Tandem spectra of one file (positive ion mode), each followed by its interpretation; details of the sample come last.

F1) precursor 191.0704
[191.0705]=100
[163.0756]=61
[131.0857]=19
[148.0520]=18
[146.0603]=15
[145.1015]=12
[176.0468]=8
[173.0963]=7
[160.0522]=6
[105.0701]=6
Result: Composition C11H11O3+; not identified further. Confidence 1.00. Elutes at 2.6 min.
Peak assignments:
  105.0701 = C8H9+
  148.0520 = C9H8O2+•
  160.0522 = C10H8O2+•
  163.0756 = C10H11O2+
  176.0468 = C10H8O3+•
  191.0705 = C11H11O3+ (precursor)

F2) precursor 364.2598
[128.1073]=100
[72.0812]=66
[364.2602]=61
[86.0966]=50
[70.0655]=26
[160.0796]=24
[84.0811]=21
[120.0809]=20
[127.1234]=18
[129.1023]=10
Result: Best ion formula, uncertain: C20H34N3O3+. Confidence 0.81. Elutes at 2.6 min.
Peak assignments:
  70.0655 = C4H8N+
  72.0812 = C4H10N+
  84.0811 = C5H10N+
  86.0966 = C5H12N+
  120.0809 = C8H10N+
  127.1234 = C7H15N2+
  128.1073 = C7H14NO+
  129.1023 = C6H13N2O+
  364.2602 = C20H34N3O3+ (precursor)

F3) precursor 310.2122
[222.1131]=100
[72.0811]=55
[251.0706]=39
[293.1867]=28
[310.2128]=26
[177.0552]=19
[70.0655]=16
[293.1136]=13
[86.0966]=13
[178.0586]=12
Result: Ion C16H28N3O3+, likely [M+H]+ of C16H27N3O3; structure open. Class: Phenols. Confidence 0.92. Elutes at 2.6 min.
Possible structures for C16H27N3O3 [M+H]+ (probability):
  NCCCCNCCCNC(=O)CCc1ccc(O)c(O)c1 0.54
  NCCCNCCCCNC(=O)CCc1ccc(O)c(O)c1 0.27
  something else 0.19
Peak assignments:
  70.0655 = C4H8N+
  72.0811 = C4H10N+
  86.0966 = C5H12N+
  222.1131 = C12H16NO3+
  293.1867 = C16H25N2O3+
  310.2128 = C16H28N3O3+ (precursor)

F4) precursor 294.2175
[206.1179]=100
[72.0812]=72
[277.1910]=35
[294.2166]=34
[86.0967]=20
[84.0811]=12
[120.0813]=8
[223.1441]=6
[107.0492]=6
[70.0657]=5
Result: Ion C16H28N3O2+, likely [M+H]+ of C16H27N3O2; structure open. Class: Phenols. Confidence 0.98. Elutes at 2.6 min.
Possible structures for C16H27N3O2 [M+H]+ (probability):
  NCCCCNCCCNC(=O)CCc1ccc(O)cc1 (in silico) 0.19
  NCCCNCCCCNC(=O)CCc1ccc(O)cc1 (in silico) 0.05
  something else 0.76
Peak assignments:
  70.0657 = C4H8N+
  72.0812 = C4H10N+
  84.0811 = C5H10N+
  86.0967 = C5H12N+
  107.0492 = C7H7O+
  120.0813 = C8H10N+
  206.1179 = C12H16NO2+
  223.1441 = C12H19N2O2+
  277.1910 = C16H25N2O2+
  294.2166 = C16H28N3O2+ (precursor)

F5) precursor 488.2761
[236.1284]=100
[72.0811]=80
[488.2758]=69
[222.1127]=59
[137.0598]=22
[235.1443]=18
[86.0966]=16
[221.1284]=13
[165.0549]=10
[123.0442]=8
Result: Composition C26H38N3O6+; not identified further. Class: Phenols. Confidence 0.98. Elutes at 2.6 min.
Peak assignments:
  72.0811 = C4H10N+
  86.0966 = C5H12N+
  123.0442 = C7H7O2+
  137.0598 = C8H9O2+
  165.0549 = C9H9O3+
  221.1284 = C12H17N2O2+
  222.1127 = C12H16NO3+
  235.1443 = C13H19N2O2+
  236.1284 = C13H18NO3+
  488.2758 = C26H38N3O6+ (precursor)

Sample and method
Species: Mus musculus
Instrument: Q Exactive
Sample: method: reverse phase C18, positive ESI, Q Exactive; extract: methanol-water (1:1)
Project: ABX 3D Mouse Plates 1-16
Accession: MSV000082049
